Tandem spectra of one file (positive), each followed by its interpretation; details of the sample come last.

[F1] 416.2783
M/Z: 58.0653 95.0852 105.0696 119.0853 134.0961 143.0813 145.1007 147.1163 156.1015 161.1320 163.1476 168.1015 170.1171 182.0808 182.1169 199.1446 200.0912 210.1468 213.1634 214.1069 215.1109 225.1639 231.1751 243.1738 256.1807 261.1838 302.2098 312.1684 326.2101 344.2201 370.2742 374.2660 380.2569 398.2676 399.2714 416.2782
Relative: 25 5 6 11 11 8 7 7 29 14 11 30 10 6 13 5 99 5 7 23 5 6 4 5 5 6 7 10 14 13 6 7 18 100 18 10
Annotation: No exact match. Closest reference: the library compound, CCC(C)c1c(O)c(C(=O)C2C3C(C)CC(C)CC3C=CC2C2(C)OC2C)c(O)n1C ([M+H]+ 430.2952), shifted by -14.0157 (-CH2). 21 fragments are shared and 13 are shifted. So [M+H]+ of C25H37NO4. Most simply one CH2 fewer (demethylated form or lower homolog), position undetermined. The link is tentative. Observed at 10.2 min.
Annotated peaks: 416.2782 C25H38NO4+ precursor; 398.2676 C25H36NO3+ (loss of H2O); 380.2569 C25H34NO2+ (loss of 2 H2O); 370.2742 C24H36NO2+ (loss of CH2O2); 344.2201 C21H30NO3+ (loss of C4H8O); 326.2101 C21H28NO2+ (loss of C4H10O2); 302.2098 C19H28NO2+ (loss of C6H10O2); 261.1838 C17H25O2+ (loss of C8H13NO2); 243.1738 C17H23O+ (loss of C8H15NO3); 225.1639 C17H21+ (loss of C8H17NO4); 214.1069 C10H16NO4+; 213.1634 C16H21+; 200.0912 C9H14NO4+; 182.1169 C10H16NO2+; 182.0808 C9H12NO3+; 170.1171 C9H16NO2+; 168.1015 C9H14NO2+; 163.1476 C12H19+; 161.1320 C12H17+; 156.1015 C8H14NO2+; 147.1163 C11H15+; 145.1007 C11H13+; 119.0853 C9H11+; 105.0696 C8H9+; 95.0852 C7H11+

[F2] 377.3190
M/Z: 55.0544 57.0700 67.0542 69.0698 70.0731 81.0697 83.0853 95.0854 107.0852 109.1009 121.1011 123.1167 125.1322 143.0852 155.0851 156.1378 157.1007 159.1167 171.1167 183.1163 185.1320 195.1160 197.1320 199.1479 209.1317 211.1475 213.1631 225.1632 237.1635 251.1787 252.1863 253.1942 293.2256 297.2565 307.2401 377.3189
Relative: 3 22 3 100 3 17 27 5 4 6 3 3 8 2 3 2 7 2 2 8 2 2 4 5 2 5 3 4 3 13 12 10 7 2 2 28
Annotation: Composition C28H41+; not identified further. Class: Steroids and steroid derivatives. Observed at 10.3 min.
Annotated peaks: 377.3189 C28H41+ precursor; 293.2256 C22H29+ (loss of C6H12); 253.1942 C19H25+ (loss of C9H16); 252.1863 C19H24+•; 251.1787 C19H23+ (loss of C9H18); 225.1632 C17H21+ (loss of C11H20); 211.1475 C16H19+ (loss of C12H22); 199.1479 C15H19+ (loss of C13H22); 183.1163 C14H15+ (loss of C14H26); 157.1007 C12H13+; 125.1322 C9H17+; 109.1009 C8H13+; 107.0852 C8H11+; 95.0854 C7H11+; 83.0853 C6H11+; 81.0697 C6H9+; 69.0698 C5H9+; 57.0700 C4H9+

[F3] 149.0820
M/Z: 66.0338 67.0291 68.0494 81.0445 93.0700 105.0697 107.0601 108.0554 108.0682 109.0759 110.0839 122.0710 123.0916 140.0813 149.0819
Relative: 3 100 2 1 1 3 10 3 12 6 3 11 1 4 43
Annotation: Composition C7H9N4+; not identified further. Observed at 10.2 min.
Annotated peaks: 149.0819 C7H9N4+ precursor; 122.0710 C6H8N3+ (loss of HCN); 109.0759 C6H9N2+ (loss of CN2); 108.0682 C6H8N2+•; 107.0601 C6H7N2+ (loss of CH2N2); 67.0291 C3H3N2+ (loss of C4H6N2)

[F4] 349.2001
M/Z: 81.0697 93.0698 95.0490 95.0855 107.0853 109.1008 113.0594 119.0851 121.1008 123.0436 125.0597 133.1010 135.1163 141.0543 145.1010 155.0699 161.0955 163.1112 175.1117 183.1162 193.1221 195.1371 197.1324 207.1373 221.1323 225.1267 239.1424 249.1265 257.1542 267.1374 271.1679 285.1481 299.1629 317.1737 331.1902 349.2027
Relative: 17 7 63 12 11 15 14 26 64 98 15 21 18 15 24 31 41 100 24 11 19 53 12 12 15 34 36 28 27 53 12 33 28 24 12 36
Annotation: Composition C20H29O5+; not identified further. Observed at 10.3 min.
Annotated peaks: 349.2027 C20H29O5+ precursor; 331.1902 C20H27O4+ (loss of H2O); 317.1737 C19H25O4+ (loss of CH4O); 299.1629 C19H23O3+ (loss of CH6O2); 285.1481 C18H21O3+ (loss of C2H8O2); 271.1679 C18H23O2+ (loss of C2H6O3); 267.1374 C18H19O2+ (loss of C2H10O3); 249.1265 C18H17O+ (loss of C2H12O4); 239.1424 C17H19O+ (loss of C3H10O4); 221.1323 C17H17+ (loss of C3H12O5); 207.1373 C13H19O2+ (loss of C7H10O3); 197.1324 C15H17+ (loss of C5H12O5); 195.1371 C12H19O2+ (loss of C8H10O3); 193.1221 C12H17O2+ (loss of C8H12O3); 183.1162 C14H15+ (loss of C6H14O5); 175.1117 C12H15O+ (loss of C8H14O4); 163.1112 C11H15O+ (loss of C9H14O4); 161.0955 C11H13O+ (loss of C9H16O4); 155.0699 C8H11O3+ (loss of C12H18O2); 145.1010 C11H13+; 141.0543 C7H9O3+; 135.1163 C10H15+; 133.1010 C10H13+; 125.0597 C7H9O2+; 123.0436 C7H7O2+; 121.1008 C9H13+; 119.0851 C9H11+; 113.0594 C6H9O2+; 109.1008 C8H13+; 107.0853 C8H11+; 95.0855 C7H11+; 95.0490 C6H7O+; 93.0698 C7H9+; 81.0697 C6H9+

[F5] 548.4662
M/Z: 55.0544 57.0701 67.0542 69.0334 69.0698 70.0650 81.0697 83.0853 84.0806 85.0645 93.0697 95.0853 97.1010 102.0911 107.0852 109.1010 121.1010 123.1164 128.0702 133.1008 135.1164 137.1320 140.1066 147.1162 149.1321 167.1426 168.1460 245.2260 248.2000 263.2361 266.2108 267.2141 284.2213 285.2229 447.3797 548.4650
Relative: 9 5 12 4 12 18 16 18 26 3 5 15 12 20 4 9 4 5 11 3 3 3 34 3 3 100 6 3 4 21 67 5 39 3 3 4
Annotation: Composition C34H62NO4+; not identified further. Observed at 10.3 min.
Annotated peaks: 548.4650 C34H62NO4+ precursor; 284.2213 C16H30NO3+; 266.2108 C16H28NO2+; 263.2361 C18H31O+; 167.1426 C11H19O+; 140.1066 C8H14NO+; 128.0702 C6H10NO2+; 123.1164 C9H15+; 121.1010 C9H13+; 109.1010 C8H13+; 107.0852 C8H11+; 102.0911 C5H12NO+; 97.1010 C7H13+; 95.0853 C7H11+; 93.0697 C7H9+; 84.0806 C5H10N+; 83.0853 C6H11+; 81.0697 C6H9+; 70.0650 C4H8N+; 69.0698 C5H9+; 67.0542 C5H7+; 57.0701 C4H9+; 55.0544 C4H7+

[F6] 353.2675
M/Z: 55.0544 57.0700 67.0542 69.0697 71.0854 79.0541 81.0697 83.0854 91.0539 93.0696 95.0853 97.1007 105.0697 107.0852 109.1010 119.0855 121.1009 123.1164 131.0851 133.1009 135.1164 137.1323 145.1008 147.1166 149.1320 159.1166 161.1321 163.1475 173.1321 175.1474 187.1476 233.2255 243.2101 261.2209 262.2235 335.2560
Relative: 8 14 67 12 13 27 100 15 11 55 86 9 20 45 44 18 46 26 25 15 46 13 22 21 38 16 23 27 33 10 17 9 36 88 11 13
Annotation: Composition C21H37O4+; not identified further. Class: Fatty Acyls. Observed at 10.2 min.
Annotated peaks: 261.2209 C18H29O+ (loss of C3H8O3); 243.2101 C18H27+ (loss of C3H10O4); 233.2255 C17H29+ (loss of C4H8O4); 187.1476 C14H19+ (loss of C7H18O4); 175.1474 C13H19+ (loss of C8H18O4); 173.1321 C13H17+ (loss of C8H20O4); 163.1475 C12H19+ (loss of C9H18O4); 161.1321 C12H17+ (loss of C9H20O4); 159.1166 C12H15+ (loss of C9H22O4); 149.1320 C11H17+; 147.1166 C11H15+; 145.1008 C11H13+; 137.1323 C10H17+; 135.1164 C10H15+; 133.1009 C10H13+; 131.0851 C10H11+; 123.1164 C9H15+; 121.1009 C9H13+; 119.0855 C9H11+; 109.1010 C8H13+; 107.0852 C8H11+; 105.0697 C8H9+; 97.1007 C7H13+; 95.0853 C7H11+; 93.0696 C7H9+; 91.0539 C7H7+; 83.0854 C6H11+; 81.0697 C6H9+; 79.0541 C6H7+; 71.0854 C5H11+; 69.0697 C5H9+; 67.0542 C5H7+; 57.0700 C4H9+; 55.0544 C4H7+

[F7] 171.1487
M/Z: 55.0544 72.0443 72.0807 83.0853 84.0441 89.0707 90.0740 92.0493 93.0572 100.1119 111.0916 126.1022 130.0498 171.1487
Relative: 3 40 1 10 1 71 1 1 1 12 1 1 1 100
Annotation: Likely formula C9H18N2O ([M+H]+, ion C9H19N2O+). Observed at 10.2 min.
Chance of each structure for C9H18N2O [M+H]+: 3-Cyclohexyl-1,1-dimethylurea, CN(C)C(=O)NC1CCCCC1, p=28%; none of these, p=72%
Annotated peaks: 171.1487 C9H19N2O+ precursor; 100.1119 C6H14N+ (loss of C3H5NO); 89.0707 C3H9N2O+ (loss of C6H10); 83.0853 C6H11+ (loss of C3H8N2O); 72.0443 C3H6NO+ (loss of C6H13N); 55.0544 C4H7+ (loss of C5H12N2O)

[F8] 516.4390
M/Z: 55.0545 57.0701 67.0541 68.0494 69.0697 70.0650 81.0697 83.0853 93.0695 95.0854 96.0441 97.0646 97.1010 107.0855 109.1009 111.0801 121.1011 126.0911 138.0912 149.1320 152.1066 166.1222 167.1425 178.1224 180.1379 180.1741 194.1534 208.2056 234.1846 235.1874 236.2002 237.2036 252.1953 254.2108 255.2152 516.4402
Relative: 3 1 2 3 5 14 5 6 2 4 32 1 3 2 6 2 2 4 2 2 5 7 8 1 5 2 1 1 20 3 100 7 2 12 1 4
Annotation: Composition C33H58NO3+; not identified further. Class: Fatty Acyls. Observed at 10.3 min.
Annotated peaks: 516.4402 C33H58NO3+ precursor; 254.2108 C15H28NO2+; 236.2002 C15H26NO+; 234.1846 C15H24NO+; 180.1379 C11H18NO+; 167.1425 C11H19O+; 166.1222 C10H16NO+; 152.1066 C9H14NO+; 126.0911 C7H12NO+; 109.1009 C8H13+; 96.0441 C5H6NO+; 95.0854 C7H11+; 83.0853 C6H11+; 81.0697 C6H9+; 70.0650 C4H8N+; 69.0697 C5H9+

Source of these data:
Study organism: Alternaria
Mass spectrometer: Q Exactive
Sample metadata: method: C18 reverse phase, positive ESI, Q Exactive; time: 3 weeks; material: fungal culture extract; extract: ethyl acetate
Data set: Chemical and Genetic Fungal Diversity
